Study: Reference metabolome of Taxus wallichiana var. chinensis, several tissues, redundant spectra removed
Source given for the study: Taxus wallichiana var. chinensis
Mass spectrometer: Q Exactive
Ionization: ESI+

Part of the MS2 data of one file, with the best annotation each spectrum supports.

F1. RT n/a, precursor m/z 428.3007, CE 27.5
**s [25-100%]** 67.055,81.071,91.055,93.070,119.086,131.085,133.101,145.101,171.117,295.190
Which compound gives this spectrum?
Ion C23H42NO6+, likely [M+NH4]+ of C23H38O6; structure open. Confidence 0.99.
Annotated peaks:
171.117 C13H15+
145.101 C11H13+
133.101 C10H13+
131.085 C10H11+
119.086 C9H11+
93.070 C7H9+
91.055 C7H7+
81.071 C6H9+
67.055 C5H7+

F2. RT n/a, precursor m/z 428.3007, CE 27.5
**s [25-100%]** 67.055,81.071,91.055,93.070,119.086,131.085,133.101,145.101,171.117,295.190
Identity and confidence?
Ion C23H42NO6+, likely [M+NH4]+ of C23H38O6; structure open. Confidence 0.99.
Annotated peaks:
171.117 C13H15+
145.101 C11H13+
133.101 C10H13+
131.085 C10H11+
119.086 C9H11+
93.070 C7H9+
91.055 C7H7+
81.071 C6H9+
67.055 C5H7+

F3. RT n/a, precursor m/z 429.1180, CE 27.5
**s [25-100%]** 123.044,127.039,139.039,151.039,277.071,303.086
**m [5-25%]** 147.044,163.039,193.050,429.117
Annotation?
Composition C22H21O9+; not identified further. Class: Flavonoids. Confidence 0.99.
Annotated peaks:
429.117 C22H21O9+ precursor
303.086 C16H15O6+
277.071 C14H13O6+
193.050 C10H9O4+
163.039 C9H7O3+
151.039 C8H7O3+
147.044 C9H7O2+
139.039 C7H7O3+
127.039 C6H7O3+
123.044 C7H7O2+

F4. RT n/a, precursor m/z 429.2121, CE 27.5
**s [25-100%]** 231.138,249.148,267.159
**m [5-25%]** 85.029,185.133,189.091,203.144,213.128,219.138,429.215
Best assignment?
Ion C21H33O9+, likely [M+H]+ of C21H32O9; structure open. Confidence 0.98.
Annotated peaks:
429.215 C21H33O9+ precursor
267.159 C15H23O4+
249.148 C15H21O3+
231.138 C15H19O2+
219.138 C14H19O2+
213.128 C15H17O+
203.144 C14H19O+
189.091 C12H13O2+
185.133 C14H17+
85.029 C4H5O2+

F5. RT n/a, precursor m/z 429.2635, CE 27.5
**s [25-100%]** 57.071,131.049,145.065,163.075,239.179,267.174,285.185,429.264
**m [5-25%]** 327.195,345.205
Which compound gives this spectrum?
Composition C26H37O5+; not identified further. Confidence 0.98.
Annotated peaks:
429.264 C26H37O5+ precursor
345.205 C21H29O4+
327.195 C21H27O3+
285.185 C19H25O2+
267.174 C19H23O+
239.179 C18H23+
163.075 C10H11O2+
145.065 C10H9O+
131.049 C9H7O+
57.071 C4H9+
Structure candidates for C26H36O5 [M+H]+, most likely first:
CC(=O)OCC12CCC(=O)C=C1CC=C1C2CCC2(C)C(OC(=O)C(C)(C)C)CCC12, p=0.07
CC(=O)OC1=CC2=CCC3C(CCC4(CCOC(=O)C(C)(C)C)C(=O)CCC34)C2CC1, p=0.04
other, p=0.89

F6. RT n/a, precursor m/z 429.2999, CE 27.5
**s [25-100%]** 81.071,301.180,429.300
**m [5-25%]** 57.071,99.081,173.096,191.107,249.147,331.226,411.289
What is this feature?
Composition C27H41O4+; not identified further. Class: Steroids and steroid derivatives. Confidence 0.99.
Annotated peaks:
429.300 C27H41O4+ precursor
411.289 C27H39O3+
331.226 C21H31O3+
301.180 C19H25O3+
191.107 C12H15O2+
173.096 C12H13O+
99.081 C6H11O+
81.071 C6H9+

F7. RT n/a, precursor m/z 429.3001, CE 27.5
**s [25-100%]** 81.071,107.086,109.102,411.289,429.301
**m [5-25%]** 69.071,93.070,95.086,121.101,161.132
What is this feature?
Composition C27H41O4+; not identified further. Confidence 0.99.
Annotated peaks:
429.301 C27H41O4+ precursor
411.289 C27H39O3+
161.132 C12H17+
121.101 C9H13+
109.102 C8H13+
107.086 C8H11+
95.086 C7H11+
93.070 C7H9+
81.071 C6H9+
69.071 C5H9+

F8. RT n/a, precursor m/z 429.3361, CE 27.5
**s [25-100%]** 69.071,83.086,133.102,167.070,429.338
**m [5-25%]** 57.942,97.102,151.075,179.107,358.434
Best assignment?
Composition C28H45O3+; not identified further. Confidence 0.97.
Annotated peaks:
429.338 C28H45O3+ precursor
179.107 C11H15O2+
167.070 C9H11O3+
151.075 C9H11O2+
133.102 C10H13+
97.102 C7H13+
83.086 C6H11+
69.071 C5H9+
Structure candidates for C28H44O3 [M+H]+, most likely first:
alternapyrone, CCC(C)C=C(C)CCCC(C)C=C(C)C=C(C)CC(C)c1oc(=O)c(C)c(O)c1C, p=0.23
Carcinomedin, C=C1C(=O)CC(O)CC1=CC=C1CCCC2(C)C1CCC2C(C)CCC(C)C(C)(C)O, p=0.07
COC1=CC(=O)C2C(=O)C1(CC=C(C)C)CC(CC=C(C)C)C2(C)CCCC(C)(C)C, p=0.06
Ergosterol peroxide, CC(C)C(C)C=CC(C)C1CCC2C1(C)CCC1C23C=CC2(CC(O)CCC12C)OO3, p=0.06
3beta,5alpha-dihydroxyergosta-7,22-dien-6-one, CC(C)C(C)C=CC(C)C1CCC2C3=CC(=O)C4(O)CC(O)CCC4(C)C3CCC21C, p=0.03
other, p=0.55

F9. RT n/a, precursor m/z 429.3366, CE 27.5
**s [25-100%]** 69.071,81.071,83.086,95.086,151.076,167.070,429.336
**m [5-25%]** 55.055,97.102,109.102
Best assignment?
Composition C28H45O3+; not identified further. Class: Prenol lipids. Confidence 0.99.
Annotated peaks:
429.336 C28H45O3+ precursor
167.070 C9H11O3+
151.076 C9H11O2+
109.102 C8H13+
97.102 C7H13+
95.086 C7H11+
83.086 C6H11+
81.071 C6H9+
69.071 C5H9+
55.055 C4H7+

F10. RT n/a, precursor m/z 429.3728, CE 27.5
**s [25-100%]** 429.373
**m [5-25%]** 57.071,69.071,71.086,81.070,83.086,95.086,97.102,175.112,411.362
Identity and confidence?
Ion C29H49O2+, likely [M+H]+ of C29H48O2; structure open. Class: Steroids and steroid derivatives. Confidence 0.94.
Annotated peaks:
429.373 C29H49O2+ precursor
411.362 C29H47O+
175.112 C12H15O+
97.102 C7H13+
95.086 C7H11+
83.086 C6H11+
81.070 C6H9+
71.086 C5H11+
69.071 C5H9+
57.071 C4H9+
Structure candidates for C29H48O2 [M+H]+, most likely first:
CCC(CCC(C)C1CCC2C3C(=O)C=C4CC(O)CCC4(C)C3CCC12C)C(C)C, p=0.46
Stigmastane-3,6-dione, CCC(CCC(C)C1CCC2C3CC(=O)C4CC(=O)CCC4(C)C3CCC12C)C(C)C, p=0.08
CCC(CCC(C)C1CCC2C3C(C=O)=C4CC(O)CCC4(C)C3CCC12C)C(C)C, p=0.04
CCC(CCC(C)C1CCC2C3C(=O)C(=O)C4CCCCC4(C)C3CCC12C)C(C)C, p=0.03
other, p=0.39

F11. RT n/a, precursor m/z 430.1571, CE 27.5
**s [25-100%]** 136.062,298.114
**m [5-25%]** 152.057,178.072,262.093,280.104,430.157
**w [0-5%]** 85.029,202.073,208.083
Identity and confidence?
Ion C16H24N5O9+, likely [M+H]+ of C16H23N5O9; structure open. Confidence 0.98.
Annotated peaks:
430.157 C16H24N5O9+ precursor
298.114 C11H16N5O5+
280.104 C11H14N5O4+
178.072 C7H8N5O+
152.057 C5H6N5O+
136.062 C5H6N5+
Structure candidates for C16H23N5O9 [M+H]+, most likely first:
OCC1OC(Nc2ncnc3c2ncn3C2OC(CO)C(O)C2O)C(O)C(O)C1O (in silico), p=0.10
N=C1N=CN=C2N(C3OC(CO)C(O)C3O)C=NC12C1OC(CO)C(O)C(O)C1O, p=0.07
O=C(CNc1ncnc2c1ncn2C1OC(CO)C(O)C1O)C(O)C(O)C(O)CO (in silico), p=0.03
other, p=0.80

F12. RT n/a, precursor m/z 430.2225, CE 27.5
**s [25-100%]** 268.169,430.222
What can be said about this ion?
Composition C24H32NO6+; not identified further. Confidence 0.96.
Annotated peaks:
430.222 C24H32NO6+ precursor
268.169 C18H22NO+
